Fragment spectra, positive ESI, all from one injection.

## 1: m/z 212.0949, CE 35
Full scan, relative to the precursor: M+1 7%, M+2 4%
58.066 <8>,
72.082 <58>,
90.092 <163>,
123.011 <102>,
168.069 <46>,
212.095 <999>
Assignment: The ion is C7H18NO4S+. Likely class: Organic sulfonic acids and derivatives. Confidence 1.00. tR 1.4 min.
Peak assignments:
212.095 C7H18NO4S+ (precursor)
168.069 C5H14NO3S+
123.011 C3H7O3S+
90.092 C4H12NO+
72.082 C4H10N+
58.066 C3H8N+

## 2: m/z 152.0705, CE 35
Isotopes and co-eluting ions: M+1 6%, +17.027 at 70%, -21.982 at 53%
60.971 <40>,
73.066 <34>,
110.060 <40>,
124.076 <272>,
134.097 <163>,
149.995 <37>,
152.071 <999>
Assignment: C8H10NO2+; most likely C8H9NO2 as [M+H]+. No structure assigned. Likely class: Pyridines and derivatives. Confidence 0.91. tR 1.4 min.
Peak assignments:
152.071 C8H10NO2+ (precursor)
124.076 C7H10NO+
110.060 C6H8NO+

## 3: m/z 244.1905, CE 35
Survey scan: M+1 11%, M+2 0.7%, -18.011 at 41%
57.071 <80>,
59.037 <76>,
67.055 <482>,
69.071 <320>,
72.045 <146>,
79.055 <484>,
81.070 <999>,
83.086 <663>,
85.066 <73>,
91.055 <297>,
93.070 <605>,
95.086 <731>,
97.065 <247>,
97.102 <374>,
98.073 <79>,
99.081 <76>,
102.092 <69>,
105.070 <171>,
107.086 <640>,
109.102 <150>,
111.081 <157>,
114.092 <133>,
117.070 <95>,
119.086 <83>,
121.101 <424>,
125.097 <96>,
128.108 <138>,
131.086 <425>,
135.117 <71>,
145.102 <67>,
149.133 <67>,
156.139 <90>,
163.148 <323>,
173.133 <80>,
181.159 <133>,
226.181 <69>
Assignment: The ion is C13H26NO3+. Confidence 1.00. tR 1.9 min.
Peak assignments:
226.181 C13H24NO2+
181.159 C12H21O+
173.133 C13H17+
163.148 C12H19+
156.139 C9H18NO+
149.133 C11H17+
145.102 C11H13+
135.117 C10H15+
131.086 C10H11+
128.108 C7H14NO+
125.097 C8H13O+
121.101 C9H13+
119.086 C9H11+
117.070 C9H9+
114.092 C6H12NO+
111.081 C7H11O+
109.102 C8H13+
107.086 C8H11+
105.070 C8H9+
102.092 C5H12NO+
99.081 C6H11O+
97.102 C7H13+
97.065 C6H9O+
95.086 C7H11+
93.070 C7H9+
91.055 C7H7+
85.066 C5H9O+
83.086 C6H11+
81.070 C6H9+
79.055 C6H7+
72.045 C3H6NO+
69.071 C5H9+
67.055 C5H7+
57.071 C4H9+

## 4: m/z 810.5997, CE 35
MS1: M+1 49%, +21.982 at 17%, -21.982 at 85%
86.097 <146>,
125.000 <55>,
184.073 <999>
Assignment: [M+H]+ of PC 38:4, C46H84NO8P (rule-based lipid annotation). tR 2.0 min.
Peak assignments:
184.073 C5H15NO4P+
125.000 C2H6O4P+
86.097 C5H12N+

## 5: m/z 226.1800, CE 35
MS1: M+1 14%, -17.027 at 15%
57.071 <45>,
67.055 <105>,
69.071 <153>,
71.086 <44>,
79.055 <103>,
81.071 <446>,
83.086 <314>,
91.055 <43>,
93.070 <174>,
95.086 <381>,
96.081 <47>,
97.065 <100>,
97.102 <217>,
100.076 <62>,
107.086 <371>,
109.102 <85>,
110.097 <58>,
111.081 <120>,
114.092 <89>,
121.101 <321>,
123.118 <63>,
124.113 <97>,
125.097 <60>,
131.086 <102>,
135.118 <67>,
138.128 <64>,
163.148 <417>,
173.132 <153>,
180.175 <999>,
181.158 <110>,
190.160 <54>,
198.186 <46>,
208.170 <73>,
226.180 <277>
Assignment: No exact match. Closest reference: Brassylic acid, O=C(O)CCCCCCCCCCCC(=O)O ([M+H-H2O]+ 227.1642), shifted by -0.9840 (+HN -O). Ion formula C13H24NO2+. Most simply O replaced by NH (such as acid to amide), position undetermined. The link is tentative. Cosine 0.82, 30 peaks. tR 2.1 min.
Peak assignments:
226.180 C13H24NO2+ (precursor)
208.170 C13H22NO+
190.160 C13H20N+
181.158 C12H21O+
180.175 C12H22N+
173.132 C13H17+
163.148 C12H19+
138.128 C9H16N+
135.118 C10H15+
131.086 C10H11+
125.097 C8H13O+
124.113 C8H14N+
123.118 C9H15+
121.101 C9H13+
114.092 C6H12NO+
111.081 C7H11O+
110.097 C7H12N+
109.102 C8H13+
107.086 C8H11+
100.076 C5H10NO+
97.102 C7H13+
97.065 C6H9O+
96.081 C6H10N+
95.086 C7H11+
93.070 C7H9+
91.055 C7H7+
83.086 C6H11+
81.071 C6H9+
79.055 C6H7+

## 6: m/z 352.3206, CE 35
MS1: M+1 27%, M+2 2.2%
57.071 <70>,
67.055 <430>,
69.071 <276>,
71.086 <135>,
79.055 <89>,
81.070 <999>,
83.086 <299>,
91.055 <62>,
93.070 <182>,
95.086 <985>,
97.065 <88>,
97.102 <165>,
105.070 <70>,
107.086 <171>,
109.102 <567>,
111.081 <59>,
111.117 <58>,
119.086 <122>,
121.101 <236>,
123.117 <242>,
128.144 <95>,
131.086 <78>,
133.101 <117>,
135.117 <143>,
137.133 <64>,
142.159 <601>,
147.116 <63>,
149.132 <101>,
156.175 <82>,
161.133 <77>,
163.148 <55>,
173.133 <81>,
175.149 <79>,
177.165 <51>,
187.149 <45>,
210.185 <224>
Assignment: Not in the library, but it fragments like rosiptor (C=C1CCC2C(CN)C(C3(C)CCC(O)CC3CO)CCC12C) offset by +30.0470 = +C2H6. Formula C22H41NO2, [M+H]+. Treat the relationship as a lead only. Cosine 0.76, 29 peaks. tR 1.9 min.
Peak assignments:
187.149 C14H19+
177.165 C13H21+
175.149 C13H19+
173.133 C13H17+
163.148 C12H19+
161.133 C12H17+
149.132 C11H17+
147.116 C11H15+
137.133 C10H17+
135.117 C10H15+
133.101 C10H13+
131.086 C10H11+
123.117 C9H15+
121.101 C9H13+
119.086 C9H11+
111.117 C8H15+
109.102 C8H13+
107.086 C8H11+
105.070 C8H9+
97.102 C7H13+
97.065 C6H9O+
95.086 C7H11+
93.070 C7H9+
91.055 C7H7+
83.086 C6H11+
81.070 C6H9+
79.055 C6H7+
71.086 C5H11+
69.071 C5H9+
67.055 C5H7+
57.071 C4H9+

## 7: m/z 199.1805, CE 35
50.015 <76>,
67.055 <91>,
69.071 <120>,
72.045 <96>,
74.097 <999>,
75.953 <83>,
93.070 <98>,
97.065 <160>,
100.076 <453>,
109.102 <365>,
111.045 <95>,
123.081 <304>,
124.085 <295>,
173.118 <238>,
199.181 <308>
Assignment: The ion is C11H23N2O+. Another ion of the same compound would help confirm this. Confidence 0.90. tR 1.0 min.
Peak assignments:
199.181 C11H23N2O+ (precursor)
109.102 C8H13+
100.076 C5H10NO+
97.065 C6H9O+
93.070 C7H9+
74.097 C4H12N+
72.045 C3H6NO+
69.071 C5H9+
67.055 C5H7+

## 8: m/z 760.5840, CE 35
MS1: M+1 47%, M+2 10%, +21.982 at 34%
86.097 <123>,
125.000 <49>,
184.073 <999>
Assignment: PC 34:1, C42H82NO8P, [M+H]+; phosphatidylcholine by its class-specific fragments. tR 1.9 min.
Peak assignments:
184.073 C5H15NO4P+
125.000 C2H6O4P+
86.097 C5H12N+

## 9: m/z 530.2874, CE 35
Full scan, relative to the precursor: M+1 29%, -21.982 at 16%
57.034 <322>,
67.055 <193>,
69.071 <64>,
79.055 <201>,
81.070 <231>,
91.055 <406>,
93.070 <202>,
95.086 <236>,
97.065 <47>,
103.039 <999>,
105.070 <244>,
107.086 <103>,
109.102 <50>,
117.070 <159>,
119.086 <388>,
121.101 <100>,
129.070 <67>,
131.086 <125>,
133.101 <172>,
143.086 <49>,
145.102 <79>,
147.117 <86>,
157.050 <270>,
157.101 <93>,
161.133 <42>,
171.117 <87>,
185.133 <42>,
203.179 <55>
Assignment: The ion is C26H45NO8P+. Likely class: Glycerophospholipids. Confidence 0.92. tR 2.0 min.
Peak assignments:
203.179 C15H23+
185.133 C14H17+
171.117 C13H15+
161.133 C12H17+
157.101 C12H13+
157.050 C7H9O4+
147.117 C11H15+
145.102 C11H13+
143.086 C11H11+
133.101 C10H13+
131.086 C10H11+
129.070 C10H9+
121.101 C9H13+
119.086 C9H11+
117.070 C9H9+
109.102 C8H13+
107.086 C8H11+
105.070 C8H9+
103.039 C4H7O3+
97.065 C6H9O+
95.086 C7H11+
93.070 C7H9+
91.055 C7H7+
81.070 C6H9+
79.055 C6H7+
69.071 C5H9+
67.055 C5H7+
57.034 C3H5O+

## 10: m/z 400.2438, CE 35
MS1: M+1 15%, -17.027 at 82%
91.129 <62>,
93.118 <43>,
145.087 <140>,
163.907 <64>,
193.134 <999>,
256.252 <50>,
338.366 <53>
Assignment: No confident match or formula. tR 1.8 min.

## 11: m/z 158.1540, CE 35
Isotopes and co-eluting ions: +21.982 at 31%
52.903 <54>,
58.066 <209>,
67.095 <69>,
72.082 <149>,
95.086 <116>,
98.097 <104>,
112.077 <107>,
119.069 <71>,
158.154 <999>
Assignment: The ion is C9H20NO+. Confidence 0.92. tR 1.1 min.
Chance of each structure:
1-(1,1-dimethylpiperidin-1-ium-2-yl)ethanol, CC(O)C1CCCC[N+]1(C)C as [M]+ 0.20
2,2,6,6-Tetramethyl-4-piperidinol, CC1(C)CC(O)CC(C)(C)N1 as [M+H]+ 0.07
other 0.73
Peak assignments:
158.154 C9H20NO+ (precursor)
98.097 C6H12N+
95.086 C7H11+
72.082 C4H10N+
58.066 C3H8N+

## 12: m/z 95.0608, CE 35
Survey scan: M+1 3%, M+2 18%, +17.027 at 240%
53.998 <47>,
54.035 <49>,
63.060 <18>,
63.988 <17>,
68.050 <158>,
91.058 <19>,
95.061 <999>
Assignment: The ion is C5H7N2+. Confidence 0.93. tR 1.7 min.
Peak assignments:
95.061 C5H7N2+ (precursor)
68.050 C4H6N+
54.035 C3H4N+

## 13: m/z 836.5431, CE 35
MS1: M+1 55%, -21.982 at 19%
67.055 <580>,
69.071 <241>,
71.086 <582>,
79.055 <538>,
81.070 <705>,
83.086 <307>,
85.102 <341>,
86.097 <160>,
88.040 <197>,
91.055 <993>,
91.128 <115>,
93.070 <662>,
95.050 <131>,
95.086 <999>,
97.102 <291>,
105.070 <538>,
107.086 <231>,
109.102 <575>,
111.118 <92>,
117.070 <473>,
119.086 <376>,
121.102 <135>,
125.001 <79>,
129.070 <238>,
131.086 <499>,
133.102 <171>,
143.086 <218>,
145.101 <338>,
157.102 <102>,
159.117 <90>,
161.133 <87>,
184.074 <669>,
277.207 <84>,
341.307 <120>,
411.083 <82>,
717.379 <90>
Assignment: C46H79NO10P+; most likely C46H78NO10P as [M+H]+. No structure assigned. Likely class: Glycerophospholipids. Confidence 0.92. tR 1.7 min.
Peak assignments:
341.307 C21H41O3+
184.074 C5H15NO4P+
161.133 C12H17+
159.117 C12H15+
157.102 C12H13+
145.101 C11H13+
143.086 C11H11+
133.102 C10H13+
131.086 C10H11+
129.070 C10H9+
125.001 C2H6O4P+
121.102 C9H13+
119.086 C9H11+
117.070 C9H9+
111.118 C8H15+
109.102 C8H13+
107.086 C8H11+
105.070 C8H9+
97.102 C7H13+
95.086 C7H11+
95.050 C6H7O+
93.070 C7H9+
91.055 C7H7+
88.040 C3H6NO2+
86.097 C5H12N+
85.102 C6H13+
83.086 C6H11+
81.070 C6H9+
79.055 C6H7+
71.086 C5H11+
69.071 C5H9+
67.055 C5H7+

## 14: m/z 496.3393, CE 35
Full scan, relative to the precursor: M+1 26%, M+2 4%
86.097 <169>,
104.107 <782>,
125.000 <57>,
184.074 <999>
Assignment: Fragments are those of a lysophosphatidylcholine. Mass fits LPC 16:0, C24H50NO7P, as [M+H]+. The spectrum gives chain length, not branching or attachment site. tR 2.1 min.
Peak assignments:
184.074 C5H15NO4P+
125.000 C2H6O4P+
104.107 C5H14NO+
86.097 C5H12N+

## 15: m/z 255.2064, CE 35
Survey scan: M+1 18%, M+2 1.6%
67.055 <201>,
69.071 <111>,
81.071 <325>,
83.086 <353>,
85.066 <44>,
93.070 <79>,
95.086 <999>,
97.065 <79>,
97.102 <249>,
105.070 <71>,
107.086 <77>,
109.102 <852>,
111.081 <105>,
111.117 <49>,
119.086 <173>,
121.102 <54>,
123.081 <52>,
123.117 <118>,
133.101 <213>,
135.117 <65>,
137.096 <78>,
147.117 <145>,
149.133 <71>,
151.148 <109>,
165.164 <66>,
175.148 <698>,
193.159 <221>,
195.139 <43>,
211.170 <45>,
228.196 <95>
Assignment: The ion is C14H27N2O2+. Confidence 0.95. tR 2.0 min.
Peak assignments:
228.196 C13H26NO2+
211.170 C13H23O2+
195.139 C12H19O2+
193.159 C13H21O+
175.148 C13H19+
165.164 C12H21+
151.148 C11H19+
149.133 C11H17+
147.117 C11H15+
137.096 C9H13O+
135.117 C10H15+
133.101 C10H13+
123.117 C9H15+
123.081 C8H11O+
121.102 C9H13+
119.086 C9H11+
111.117 C8H15+
111.081 C7H11O+
109.102 C8H13+
107.086 C8H11+
105.070 C8H9+
97.102 C7H13+
97.065 C6H9O+
95.086 C7H11+
93.070 C7H9+
85.066 C5H9O+
83.086 C6H11+
81.071 C6H9+
69.071 C5H9+
67.055 C5H7+

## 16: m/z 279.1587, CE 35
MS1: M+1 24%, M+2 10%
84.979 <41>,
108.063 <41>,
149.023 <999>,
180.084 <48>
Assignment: The ion is C16H23O4+. Likely class: Benzene and substituted derivatives. Confidence 0.92. tR 1.4 min.
Chance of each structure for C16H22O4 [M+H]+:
Diisobutyl phthalate, CC(C)COC(=O)c1ccccc1C(=O)OCC(C)C 0.30
Dibutyl phthalate, CCCCOC(=O)c1ccccc1C(=O)OCCCC 0.06
Octyl hydrogen phthalate, CCCCCCCCOC(=O)c1ccccc1C(=O)O 0.05
other 0.59
Peak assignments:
149.023 C8H5O3+

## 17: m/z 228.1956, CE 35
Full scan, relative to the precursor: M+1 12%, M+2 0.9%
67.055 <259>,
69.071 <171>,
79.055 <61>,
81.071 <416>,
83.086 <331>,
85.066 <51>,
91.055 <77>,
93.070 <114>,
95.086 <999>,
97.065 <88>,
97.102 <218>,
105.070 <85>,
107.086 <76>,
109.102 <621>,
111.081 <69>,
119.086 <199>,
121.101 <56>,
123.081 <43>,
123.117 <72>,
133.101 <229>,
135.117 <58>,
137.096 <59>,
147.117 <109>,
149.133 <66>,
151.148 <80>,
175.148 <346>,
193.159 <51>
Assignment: The ion is C13H26NO2+. Likely class: Fatty Acyls. Confidence 1.00. tR 1.9 min.
Peak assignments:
193.159 C13H21O+
175.148 C13H19+
151.148 C11H19+
149.133 C11H17+
147.117 C11H15+
135.117 C10H15+
133.101 C10H13+
123.117 C9H15+
123.081 C8H11O+
121.101 C9H13+
119.086 C9H11+
111.081 C7H11O+
109.102 C8H13+
107.086 C8H11+
105.070 C8H9+
97.102 C7H13+
97.065 C6H9O+
95.086 C7H11+
93.070 C7H9+
91.055 C7H7+
85.066 C5H9O+
83.086 C6H11+
81.071 C6H9+
79.055 C6H7+
69.071 C5H9+
67.055 C5H7+

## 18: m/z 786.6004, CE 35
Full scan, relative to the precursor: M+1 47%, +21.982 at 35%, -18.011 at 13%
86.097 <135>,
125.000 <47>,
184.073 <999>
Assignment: The ion is C44H85NO8P+. Likely class: Glycerophospholipids. Confidence 1.00. tR 1.9 min.
Peak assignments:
184.073 C5H15NO4P+
125.000 C2H6O4P+
86.097 C5H12N+

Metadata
Source: Mus musculus
Instrument: Thermo Q Exactive Orbitrap
Preparation in this study: Cells rinsed in ice-cold ammonium acetate, extracted with 80% methanol, dried, resuspended in water/acetonitrile; ZIC-pHILIC HILIC column, Q-Exactive, polarity switching, MS1 resolution 70,000.
Material: primary NK cells from spleen
Treatment: IL-2 and IL-15 stimulation
Study: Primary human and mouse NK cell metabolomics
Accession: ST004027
